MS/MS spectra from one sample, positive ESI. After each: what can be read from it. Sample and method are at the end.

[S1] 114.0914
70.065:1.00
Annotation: C6H12NO+; most likely C6H11NO as [M+H]+. No structure assigned. Confidence 0.91. It comes off at 539 s.
Chance of each structure for C6H11NO [M+H]+: 2,4,5-trimethyl-2,5-dihydro-1,3-oxazole, CC1=NC(C)OC1C, p=0.26; none of these, p=0.74
Peaks: 70.065: C4H8N+ loss of C2H4O

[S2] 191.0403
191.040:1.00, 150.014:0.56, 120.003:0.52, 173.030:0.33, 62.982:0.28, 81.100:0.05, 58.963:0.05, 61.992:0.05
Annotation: Unassigned. It comes off at 547 s.

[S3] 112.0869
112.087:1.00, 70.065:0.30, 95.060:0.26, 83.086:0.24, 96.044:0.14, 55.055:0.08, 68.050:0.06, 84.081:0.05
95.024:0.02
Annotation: C5H10N3+; most likely C5H9N3 as [M+H]+. No structure assigned. Confidence 0.97. It comes off at 605 s.
Chance of each structure for C5H9N3 [M+H]+: 2,5-dihydropyrrole-1-carboximidamide, N=C(N)N1CC=CC1, p=0.23; 5-imino-3,4-dihydro-2H-pyridin-6-amine, N=C1CCCN=C1N, p=0.13; 6-methyl-4,5-dihydropyrimidin-2-amine, CC1=NC(N)=NCC1, p=0.07; none of these, p=0.57
Peaks: 55.055: C4H7+ loss of CH3N3; 68.050: C4H6N+ loss of CH4N2; 70.065: C4H8N+ loss of CH2N2; 95.060: C5H7N2+ loss of NH3; 112.087: precursor

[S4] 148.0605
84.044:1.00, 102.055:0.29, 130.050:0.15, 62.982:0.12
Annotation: C5H9NO4, seen as [M+H]+. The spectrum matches glutamic acid, NC(CCC(=O)O)C(=O)O (MSI level 2). It comes off at 595 s.
Peaks: 84.044: C4H6NO+ loss of CH2O2 + H2O; 102.055: C4H8NO2+ loss of CH2O2; 130.050: C5H8NO3+ loss of H2O

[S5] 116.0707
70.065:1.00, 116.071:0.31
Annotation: C5H10NO2+; most likely C5H9NO2 as [M+H]+. No structure assigned. Confidence 0.94. It comes off at 565 s.
Chance of each structure for C5H9NO2 [M+H]+: Proline, O=C(O)C1CCCN1, p=0.40; Allylglycine, C=CCC(N)C(=O)O, p=0.03; none of these, p=0.57
Peaks: 70.065: C4H8N+ loss of CH2O2; 116.071: precursor

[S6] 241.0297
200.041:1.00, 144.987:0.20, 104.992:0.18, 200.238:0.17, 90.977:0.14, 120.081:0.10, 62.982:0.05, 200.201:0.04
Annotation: No confident match or formula. It comes off at 540 s.

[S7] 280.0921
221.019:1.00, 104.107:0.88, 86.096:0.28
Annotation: Level 2: Glycero-3-phosphocholine | C8H20NO6P | [M+Na]+ | C[N+](C)(C)CCOP(=O)([O-])OCC(O)CO. It comes off at 538 s.
Peaks: 86.096: C5H12N+; 104.107: C5H14NO+ choline; 221.019: C5H11NaO6P+ (*CCOP(=O)([O-])OCC(O)CO)

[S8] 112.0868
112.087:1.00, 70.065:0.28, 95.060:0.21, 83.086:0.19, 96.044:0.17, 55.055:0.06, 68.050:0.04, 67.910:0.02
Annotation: C5H10N3+; most likely C5H9N3 as [M+H]+. No structure assigned. Confidence 0.97. It comes off at 536 s.
Chance of each structure for C5H9N3 [M+H]+: 2,5-dihydropyrrole-1-carboximidamide, N=C(N)N1CC=CC1, p=0.23; 5-imino-3,4-dihydro-2H-pyridin-6-amine, N=C1CCCN=C1N, p=0.13; 6-methyl-4,5-dihydropyrimidin-2-amine, CC1=NC(N)=NCC1, p=0.07; none of these, p=0.57
Peaks: 55.055: C4H7+ loss of CH3N3; 68.050: C4H6N+ loss of CH4N2; 70.065: C4H8N+ loss of CH2N2; 95.060: C5H7N2+ loss of NH3; 112.087: precursor

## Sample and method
Source: Mus musculus
Mass spectrometer: Q Exactive
Material: bone marrow-derived macrophages
Method: Q Exactive; 13C6-glucose labelling
Project: Hexokinase BMDM Metabolomics fully labeled carbon glucose
Tags: Hexokinase
